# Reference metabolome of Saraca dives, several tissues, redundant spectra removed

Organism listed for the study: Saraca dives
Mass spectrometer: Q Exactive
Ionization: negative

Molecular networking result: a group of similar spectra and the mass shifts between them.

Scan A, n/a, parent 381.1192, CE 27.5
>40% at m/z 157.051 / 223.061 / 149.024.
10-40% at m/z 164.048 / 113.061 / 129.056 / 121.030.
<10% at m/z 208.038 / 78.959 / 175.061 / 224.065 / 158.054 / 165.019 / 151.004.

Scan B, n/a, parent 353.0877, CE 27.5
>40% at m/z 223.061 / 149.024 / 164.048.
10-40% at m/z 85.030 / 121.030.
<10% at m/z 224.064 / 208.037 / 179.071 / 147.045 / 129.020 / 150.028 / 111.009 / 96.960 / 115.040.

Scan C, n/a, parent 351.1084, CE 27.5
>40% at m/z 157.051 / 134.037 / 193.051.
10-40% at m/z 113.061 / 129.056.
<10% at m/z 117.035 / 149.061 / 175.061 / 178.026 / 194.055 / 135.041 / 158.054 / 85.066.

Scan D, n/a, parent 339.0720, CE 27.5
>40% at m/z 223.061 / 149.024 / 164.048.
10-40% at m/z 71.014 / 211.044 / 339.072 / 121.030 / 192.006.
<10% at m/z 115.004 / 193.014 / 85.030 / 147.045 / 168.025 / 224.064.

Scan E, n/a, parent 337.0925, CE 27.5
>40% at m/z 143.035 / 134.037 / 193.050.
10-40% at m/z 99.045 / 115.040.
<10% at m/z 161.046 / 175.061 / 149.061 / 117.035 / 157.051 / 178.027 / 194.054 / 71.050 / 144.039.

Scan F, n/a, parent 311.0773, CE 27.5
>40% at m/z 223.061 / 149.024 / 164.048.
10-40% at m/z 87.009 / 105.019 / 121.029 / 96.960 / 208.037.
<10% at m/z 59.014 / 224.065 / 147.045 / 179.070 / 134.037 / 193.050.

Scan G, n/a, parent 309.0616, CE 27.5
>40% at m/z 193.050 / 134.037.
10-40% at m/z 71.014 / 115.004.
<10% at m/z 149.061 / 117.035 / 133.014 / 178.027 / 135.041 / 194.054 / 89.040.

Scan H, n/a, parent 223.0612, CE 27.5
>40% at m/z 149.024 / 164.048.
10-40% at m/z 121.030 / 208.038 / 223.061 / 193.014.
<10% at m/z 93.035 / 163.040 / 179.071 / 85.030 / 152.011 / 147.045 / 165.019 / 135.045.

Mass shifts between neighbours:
B = H +C5H6O4 (130.026)
F = H +C3H4O3 (88.016)
B = D +CH2 (14.016)
A = B +C2H4 (28.032)
A = C +CH2O (30.011)
C = E +CH2 (14.016)
C = G +C3H6 (42.047)

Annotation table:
H: [M-H]-, C11H12O5, COc1cc(C=CC(=O)O)cc(OC)c1O, Sinapic acid [level 2]. (Phenylpropanoids and polyketides > Cinnamic acids and derivatives)
B: Peaks explained: 223.061 C11H11O5-, 149.024 C8H5O3-, 121.030 C7H5O2-, 85.030 C4H5O2-. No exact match. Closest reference: Sinapoyl malate, COc1cc(C=CC(=O)OC(CC(=O)O)C(=O)O)cc(OC)c1O ([M-H]- 339.0722), shifted by +14.0157 (+CH2). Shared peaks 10, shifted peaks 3. Ion C16H17O9-, neutral C16H18O9. Suggests one more CH2 (methylated form or homolog). Treat the relationship as a lead only.
F: Level 3: related to the [M-H]- ion of Sinapoyl malate, COc1cc(C=CC(=O)OC(CC(=O)O)C(=O)O)cc(OC)c1O, with -CO (-27.9949 Da). 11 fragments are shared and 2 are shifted. That gives C14H16O8 ([M-H]-). The scaffold is a hypothesis.
D: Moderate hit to Sinapoyl malate, COc1cc(C=CC(=O)OC(CC(=O)O)C(=O)O)cc(OC)c1O; C15H16O9 as [M-H]-. The formula is firmer than the structure. (Phenylpropanoids and polyketides > Cinnamic acids and derivatives)
A: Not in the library, but it fragments like Sinapoyl malate (COc1cc(C=CC(=O)OC(CC(=O)O)C(=O)O)cc(OC)c1O) offset by +42.0470 = +C3H6. 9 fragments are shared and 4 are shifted. Likely C18H22O9, observed as [M-H]-. The link is tentative.
C: Assigned ions: 193.051 C10H9O4-, 175.061 C7H11O5-, 157.051 C7H9O4-, 149.061 C9H9O2-, 117.035 C8H5O-, 113.061 C6H9O2-. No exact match. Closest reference: feruloyl malate, COc1cc(C=CC(=O)OC(CC(=O)O)C(=O)O)ccc1O ([M-H]- 309.0616), shifted by +42.0470 (+C3H6). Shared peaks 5, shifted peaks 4. Formula C17H20O8, [M-H]-. The scaffold is a hypothesis.
E: Fragments: 193.050 C10H9O4-, 143.035 C6H7O4-, 99.045 C5H7O2-. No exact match. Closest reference: feruloyl malate, COc1cc(C=CC(=O)OC(CC(=O)O)C(=O)O)ccc1O ([M-H]- 309.0616), shifted by +28.0313 (+C2H4). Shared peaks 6, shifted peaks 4. Formula C16H18O8, [M-H]-. The link is tentative.
G: Assigned ions: 193.050 C10H9O4-, 115.004 C4H3O4-, 71.014 C3H3O2-. [M-H]- of feruloyl malate (C14H14O8); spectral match. COc1cc(C=CC(=O)OC(CC(=O)O)C(=O)O)ccc1O. Belongs to Phenylpropanoids and polyketides / Cinnamic acids and derivatives.
